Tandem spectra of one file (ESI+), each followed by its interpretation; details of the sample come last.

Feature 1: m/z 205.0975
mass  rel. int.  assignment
118.065  0.09  C8H8N+ (C3H5NO2 lost)
143.071  0.03
144.080  0.10  C10H10N+ (CH3NO2 lost)
146.060  0.29  C9H8NO+ (C2H5NO lost)
188.070  1.00  C11H10NO2+ (NH3 lost)
189.074  0.11
205.099  0.21  C11H13N2O2+ precursor
Call: Level 2: Tryptophan | C11H12N2O2 | [M+H]+ | c1cccc2c(CC(N)C(=O)O)c[nH]c12 The spectrum does not separate it from O=C(O)CNCc1c[nH]c2ccccc12. Eluted at 1.3 min.

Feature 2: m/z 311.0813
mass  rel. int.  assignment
92.050  0.02  C6H6N+
108.044  0.04  C6H6NO+
127.052  0.01
141.052  0.01
154.062  0.01  C6H8N3O2+
155.069  0.02
156.011  0.14  C6H6NO2S+
156.077  0.25  C6H10N3O2+
157.015  0.02
173.059  0.02
218.024  0.02  C6H8N3O4S+ (C6H7N lost)
230.079  0.01
245.103  0.04  C12H13N4O2+ (H2O2S lost)
311.081  1.00  C12H15N4O4S+ precursor
Call: Putatively Sulfadimethoxine (C12H14N4O4S, [M+H]+): COc1cc(NS(=O)(=O)c2ccc(N)cc2)nc(OC)n1 Ambiguous: Sulfadoxine (COc1ncnc(NS(=O)(=O)c2ccc(N)cc2)c1OC) fits too. Eluted at 3.2 min.

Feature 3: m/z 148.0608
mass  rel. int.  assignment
84.044  0.40  C4H6NO+ (CH2O2 + H2O lost)
84.082  0.07
85.026  0.02
85.050  0.02
102.055  0.21  C4H8NO2+ (CH2O2 lost)
130.051  0.45  C5H8NO3+ (H2O lost)
130.086  0.04
131.053  0.04
148.060  1.00  C5H10NO4+ precursor
Call: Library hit: glutamic acid; C5H9NO4; [M+H]+; NC(CCC(=O)O)C(=O)O. Eluted at 0.3 min.

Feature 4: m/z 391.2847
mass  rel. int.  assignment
119.082  0.05
121.101  0.08  C9H13+
130.929  0.05
133.099  0.11
147.116  0.09  C11H15+
148.118  0.06
149.021  0.05
149.129  0.06
159.118  0.21  C12H15+
161.133  0.18  C12H17+
171.117  0.05  C13H15+
174.136  0.06
179.147  0.05
185.131  0.08
195.138  0.06  C12H19O2+
200.158  0.05
213.161  0.07
255.210  0.05  C19H27+
313.213  0.06
337.257  0.24
341.181  0.05
343.262  0.07  C23H35O2+ (CH4O2 lost)
355.192  0.04
355.262  1.00  C24H35O2+ (2 H2O lost)
356.270  0.11  C24H36O2+•
373.275  0.89  C24H37O3+ (H2O lost)
374.284  0.17
375.317  0.05
Call: Ion formula C24H39O4+; adduct and structure open. Class: Steroids and steroid derivatives. Eluted at 4.7 min.

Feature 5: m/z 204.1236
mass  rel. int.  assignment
85.028  0.34  C4H5O2+
86.030  0.01
144.103  0.02  C7H14NO2+ (C2H4O2 lost)
145.049  0.11  C6H9O4+ (C3H9N lost)
146.025  0.01
146.053  0.01
204.123  1.00  C9H18NO4+ precursor
Call: Ion formula C9H18NO4+; adduct and structure open. Class: Carboxylic acids and derivatives. Eluted at 0.3 min.

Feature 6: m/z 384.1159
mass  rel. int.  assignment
133.048  0.03
136.060  0.04  C4H10NO4+
162.078  0.28  C7H8N5+
186.105  0.03
188.057  0.11  C8H6N5O+
192.053  0.09
206.066  0.03
234.068  0.07
252.073  0.92  C9H10N5O4+ (*n1cnc2c(NC(CC(=O)O)C(=O)O)ncnc21)
253.076  0.08
331.216  0.03
384.115  1.00  C14H18N5O8+ precursor
Call: Best structure, with high confidence: S-N6-succinyladenosine, O=C(O)CC(Nc1ncnc2c1ncn2C1OC(CO)C(O)C1O)C(=O)O (C14H17N5O8, [M+H]+). Eluted at 1.4 min.
Structure candidates for C14H17N5O8 [M+H]+, most likely first: S-N6-succinyladenosine, O=C(O)CC(Nc1ncnc2c1ncn2C1OC(CO)C(O)C1O)C(=O)O 0.93 | not listed 0.07

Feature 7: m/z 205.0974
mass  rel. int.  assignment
118.065  0.06  C8H8N+ (C3H5NO2 lost)
132.079  0.04
143.071  0.03
144.081  0.06  C10H10N+ (CH3NO2 lost)
146.061  0.25  C9H8NO+ (C2H5NO lost)
159.090  0.06
188.071  1.00  C11H10NO2+ (NH3 lost)
189.074  0.11
205.097  0.28  C11H13N2O2+ precursor
Call: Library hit: Tryptophan; C11H12N2O2; [M+H]+; c1cccc2c(CC(N)C(=O)O)c[nH]c12. Ambiguous: O=C(O)CNCc1c[nH]c2ccccc12 fits too. Eluted at 1.5 min.

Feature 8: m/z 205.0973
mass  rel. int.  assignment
118.066  0.03  C8H8N+ (C3H5NO2 lost)
132.079  0.05
144.080  0.11  C10H10N+ (CH3NO2 lost)
146.060  0.36  C9H8NO+ (C2H5NO lost)
147.062  0.04
159.094  0.04
170.060  0.07  C11H8NO+ (H2O + NH3 lost)
188.071  1.00  C11H10NO2+ (NH3 lost)
189.075  0.09
205.096  0.34  C11H13N2O2+ precursor
Call: [M+H]+, C11H12N2O2, NC(Cc1c[nH]c2ccccc12)C(=O)O, Tryptophan [level 2] Could also be O=C(O)CNCc1c[nH]c2ccccc12. Eluted at 1.3 min.

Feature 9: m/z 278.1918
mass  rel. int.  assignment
91.052  0.05
105.070  0.03  C8H9+
107.972  0.02
117.069  0.16  C9H9+
118.078  0.02
129.071  0.07  C10H9+
155.084  0.04
165.071  0.02  C13H9+
178.078  0.04  C14H10+•
179.085  0.04  C14H11+ (C6H13N lost)
191.086  0.08  C15H11+ (C5H13N lost)
192.086  0.03
202.081  0.02
202.980  0.02
203.084  0.03
204.098  0.03
205.100  0.06
215.087  0.02
218.110  0.06
219.113  0.03
233.078  0.02
233.132  0.26  C18H17+ (C2H7N lost)
234.137  0.06
235.142  0.02
246.293  0.02
257.987  0.02
270.697  0.02
278.189  1.00  C20H24N+ precursor
Call: Ion formula C20H24N+; adduct and structure open. Eluted at 4.3 min.

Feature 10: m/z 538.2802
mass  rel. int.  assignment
126.021  0.05  C2H8NO3S+
148.003  0.53
209.134  0.04  C11H22NaS+
319.241  0.05  C24H31+
337.251  0.08  C24H33O+
338.259  0.05  C22H35NaO+•
359.239  0.07
395.255  0.20
413.265  0.27  C24H38NaO4+
414.271  0.11
462.268  0.18  C26H40NO4S+ (H5NaO3 lost)
463.267  0.05  C24H40NaO7+ (C2H5NS lost)
464.260  0.06
481.243  0.10
481.738  0.05
482.243  0.04
482.292  0.05
484.248  0.37
485.250  0.08
500.213  0.11
501.215  0.06
502.257  0.25
503.246  0.05
518.228  0.07
520.272  0.27  C26H43NNaO6S+ (H2O lost)
521.271  0.05
536.238  0.15
538.278  1.00  C26H45NNaO7S+ precursor
Call: C26H45NO7S, [M+Na]+: Taurocholic acid or an isomer (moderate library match). C1(O)CCC2(C)C(C1)CC(O)C1C2CC(O)C2(C)C(C(C)CCC(=O)NCCS(=O)(=O)O)CCC12 The isomer CC(CCC(=O)NCCS(=O)(=O)O)C1C(O)CC2C3C(O)CC4CC(O)CCC4(C)C3CCC21C fits about as well. Eluted at 4.2 min.

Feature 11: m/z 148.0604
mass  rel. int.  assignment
84.044  0.32  C4H6NO+ (CH2O2 + H2O lost)
84.082  0.03
85.009  0.02
102.035  0.02
102.055  0.25  C4H8NO2+ (CH2O2 lost)
104.054  0.08
114.055  0.02
130.050  0.50  C5H8NO3+ (H2O lost)
130.085  0.05
131.016  0.02
131.053  0.02
133.032  0.10
148.060  1.00  C5H10NO4+ precursor
Call: Best structure, with high confidence: glutamic acid, NC(CCC(=O)O)C(=O)O (C5H9NO4, [M+H]+). Eluted at 0.4 min.
Structure candidates for C5H9NO4 [M+H]+, most likely first: glutamic acid, NC(CCC(=O)O)C(=O)O 0.94 | not listed 0.06

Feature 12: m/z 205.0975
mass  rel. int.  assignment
118.064  0.06  C8H8N+ (C3H5NO2 lost)
132.081  0.05  C9H10N+ (C2H3NO2 lost)
144.081  0.07  C10H10N+ (CH3NO2 lost)
146.060  0.25  C9H8NO+ (C2H5NO lost)
147.062  0.04
159.092  0.09  C10H11N2+ (CH2O2 lost)
170.060  0.04  C11H8NO+ (H2O + NH3 lost)
188.071  1.00  C11H10NO2+ (NH3 lost)
189.073  0.09
205.097  0.25  C11H13N2O2+ precursor
Call: [M+H]+, C11H12N2O2, NC(Cc1c[nH]c2ccccc12)C(=O)O, Tryptophan [level 2] The spectrum does not separate it from O=C(O)CNCc1c[nH]c2ccccc12. Eluted at 1.4 min.

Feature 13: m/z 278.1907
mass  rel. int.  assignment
84.083  0.01
91.053  0.05
105.069  0.03  C8H9+
115.054  0.01  C9H7+
117.070  0.07  C9H9+
128.061  0.01
129.069  0.02  C10H9+
149.020  0.01
155.086  0.03  C12H11+
178.078  0.03  C14H10+•
179.088  0.03
189.065  0.01
190.083  0.01
191.086  0.10  C15H11+ (C5H13N lost)
192.093  0.02  C15H12+•
193.103  0.01
202.079  0.02
203.087  0.02
204.091  0.02
205.103  0.05
206.107  0.01
217.100  0.01
218.109  0.08  C17H14+•
219.107  0.01
232.120  0.01
233.133  0.14  C18H17+ (C2H7N lost)
234.135  0.03
278.191  1.00  C20H24N+ precursor
Call: Ion formula C20H24N+; adduct and structure open. Eluted at 4.3 min.

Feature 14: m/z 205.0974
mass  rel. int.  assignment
118.065  0.05  C8H8N+ (C3H5NO2 lost)
130.064  0.04  C9H8N+ (C2H5NO2 lost)
132.080  0.08  C9H10N+ (C2H3NO2 lost)
142.065  0.04  C10H8N+ (CH5NO2 lost)
143.075  0.04
144.081  0.12  C10H10N+ (CH3NO2 lost)
146.060  0.43  C9H8NO+ (C2H5NO lost)
159.091  0.09  C10H11N2+ (CH2O2 lost)
170.061  0.03  C11H8NO+ (H2O + NH3 lost)
188.071  1.00  C11H10NO2+ (NH3 lost)
189.074  0.16
205.097  0.23  C11H13N2O2+ precursor
Call: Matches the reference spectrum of Tryptophan. Formula C11H12N2O2, ion [M+H]+, structure NC(Cc1c[nH]c2ccccc12)C(=O)O. The spectrum does not separate it from O=C(O)CNCc1c[nH]c2ccccc12. Eluted at 1.4 min.

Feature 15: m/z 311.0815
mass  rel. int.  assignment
92.049  0.04  C6H6N+
108.046  0.05
110.062  0.02
141.054  0.03  C7H9O3+
154.059  0.04
155.067  0.03
156.011  0.19  C6H6NO2S+
156.076  0.43  C6H10N3O2+
157.011  0.03
157.078  0.04
173.060  0.03
218.022  0.04  C6H8N3O4S+ (C6H7N lost)
245.100  0.04
246.100  0.01
311.081  1.00  C12H15N4O4S+ precursor
Call: Sulfadimethoxine, COc1cc(NS(=O)(=O)c2ccc(N)cc2)nc(OC)n1 or a close isomer (C12H14N4O4S, [M+H]+). Eluted at 3.2 min.
Structure candidates for C12H14N4O4S [M+H]+, most likely first: Sulfadimethoxine, COc1cc(NS(=O)(=O)c2ccc(N)cc2)nc(OC)n1 0.38 | sulphamoprine, COc1cc(OC)nc(NS(=O)(=O)c2ccc(N)cc2)n1 0.09 | Sulfadoxine, COc1ncnc(NS(=O)(=O)c2ccc(N)cc2)c1OC 0.05 | not listed 0.48

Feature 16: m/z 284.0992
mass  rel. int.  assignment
123.120  0.03
135.029  0.12  C4H7O5+
138.025  0.08
149.130  0.09
152.057  1.00  C5H6N5O+
153.042  0.37  C7H7NO3+•
157.127  0.06
158.095  0.07
159.099  0.07
172.995  0.07
174.977  0.07
180.982  0.09
183.147  0.03
185.088  0.09
196.110  0.07
201.954  0.08
216.975  0.07
238.014  0.06
240.141  0.10
249.091  0.04
249.164  0.05
256.973  0.04
269.966  0.09
284.103  0.08
Call: Likely formula C10H13N5O5 ([M+H]+, ion C10H14N5O5+). Eluted at 0.6 min.
Structure candidates for C10H13N5O5 [M+H]+, most likely first: Guanosine, Nc1nc2c(ncn2C2OC(CO)C(O)C2O)c(=O)[nH]1 0.34 | Crotonoside, Nc1nc(O)nc2c1ncn2C1OC(CO)C(O)C1O 0.08 | Nc1nc2c(ncn2C2(O)C(O)COC2CO)c(=O)[nH]1 0.03 | 7-beta-Ribofuranosylguanine, Nc1nc2ncn(C3OC(CO)C(O)C3O)c2c(=O)[nH]1 0.03 | not listed 0.52

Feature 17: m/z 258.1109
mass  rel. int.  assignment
86.096  0.09  C5H12N+
104.107  0.48  C5H14NO+
105.108  0.04
125.000  0.08  C2H6O4P+
127.049  0.02
130.048  0.02
132.102  0.24  C6H14NO2+
133.064  0.02
133.105  0.02
134.046  0.04
137.045  0.03
151.071  0.02
166.063  0.02  C5H13NO3P+ (C3H8O3 lost)
173.018  0.03
184.072  0.17  C5H15NO4P+ (C3H6O2 lost)
185.073  0.02
201.004  0.02
201.058  0.02
201.983  0.02
212.960  0.02
216.798  0.02
223.981  0.02
258.110  1.00  C8H21NO6P+ precursor
Call: Ion formula C8H21NO6P+; adduct and structure open. Eluted at 0.3 min.

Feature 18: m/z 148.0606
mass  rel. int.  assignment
84.044  0.36  C4H6NO+ (CH2O2 + H2O lost)
84.079  0.02
85.048  0.01
102.055  0.24  C4H8NO2+ (CH2O2 lost)
102.091  0.02
104.052  0.06
130.050  0.40  C5H8NO3+ (H2O lost)
130.087  0.03
131.054  0.03
133.034  0.04
148.060  1.00  C5H10NO4+ precursor
Call: Best structure, with high confidence: glutamic acid, NC(CCC(=O)O)C(=O)O (C5H9NO4, [M+H]+). Eluted at 0.3 min.
Structure candidates for C5H9NO4 [M+H]+, most likely first: glutamic acid, NC(CCC(=O)O)C(=O)O 0.95 | not listed 0.05

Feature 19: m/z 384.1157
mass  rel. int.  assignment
136.059  0.05
148.060  0.07  C5H10NO4+
162.078  0.16  C7H8N5+
188.057  0.09  C8H6N5O+
192.054  0.12  C9H8N2O3+•
206.062  0.07
234.061  0.06  C8H12NO7+
252.029  0.06
252.073  0.86  C9H10N5O4+ (*n1cnc2c(NC(CC(=O)O)C(=O)O)ncnc21)
253.076  0.15
331.230  0.03
352.391  0.03
384.115  1.00  C14H18N5O8+ precursor
Call: Best structure, with high confidence: S-N6-succinyladenosine, O=C(O)CC(Nc1ncnc2c1ncn2C1OC(CO)C(O)C1O)C(=O)O (C14H17N5O8, [M+H]+). Eluted at 1.4 min.
Structure candidates for C14H17N5O8 [M+H]+, most likely first: S-N6-succinyladenosine, O=C(O)CC(Nc1ncnc2c1ncn2C1OC(CO)C(O)C1O)C(=O)O 0.92 | not listed 0.08

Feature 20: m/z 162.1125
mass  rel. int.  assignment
83.030  0.01
84.044  0.09  C4H6NO+ (C3H10O2 lost)
85.032  0.01
93.019  0.01
102.091  0.02  C5H12NO+ (C2H4O2 lost)
103.041  0.04
103.059  0.01
105.079  0.01
116.070  0.15  C5H10NO2+ (C2H6O lost)
130.049  0.13
144.065  0.01
145.033  0.04
145.049  0.04
146.050  0.01
162.113  1.00  C7H16NO3+ precursor
Call: Ion formula C7H16NO3+; adduct and structure open. Eluted at 0.3 min.

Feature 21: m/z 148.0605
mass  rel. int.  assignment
84.044  0.25  C4H6NO+ (CH2O2 + H2O lost)
84.081  0.01
85.047  0.01
102.055  0.24  C4H8NO2+ (CH2O2 lost)
104.053  0.03
130.049  0.46  C5H8NO3+ (H2O lost)
130.087  0.02
131.019  0.02
133.032  0.04
148.060  1.00  C5H10NO4+ precursor
Call: Best structure, with high confidence: glutamic acid, NC(CCC(=O)O)C(=O)O (C5H9NO4, [M+H]+). Eluted at 0.3 min.
Structure candidates for C5H9NO4 [M+H]+, most likely first: glutamic acid, NC(CCC(=O)O)C(=O)O 0.90 | not listed 0.10

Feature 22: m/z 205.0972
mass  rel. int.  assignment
118.066  0.08  C8H8N+ (C3H5NO2 lost)
144.080  0.07  C10H10N+ (CH3NO2 lost)
146.061  0.21  C9H8NO+ (C2H5NO lost)
147.062  0.05
159.093  0.06
170.059  0.04  C11H8NO+ (H2O + NH3 lost)
188.071  1.00  C11H10NO2+ (NH3 lost)
189.073  0.11
205.098  0.28  C11H13N2O2+ precursor
Call: Tryptophan, C11H12N2O2, [M+H]+, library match (level 2). SMILES c1[nH]c2ccccc2c1CC(N)C(=O)O Ambiguous: O=C(O)CNCc1c[nH]c2ccccc12 fits too. Eluted at 1.3 min.

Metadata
Source: Mus musculus
MS platform: Bruker impact HD (Q-TOF)
Preparation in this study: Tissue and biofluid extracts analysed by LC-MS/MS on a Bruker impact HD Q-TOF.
Time: embryonic day 17.5
Treatment: saline (vehicle control)
Material: maternal small intestine
Title: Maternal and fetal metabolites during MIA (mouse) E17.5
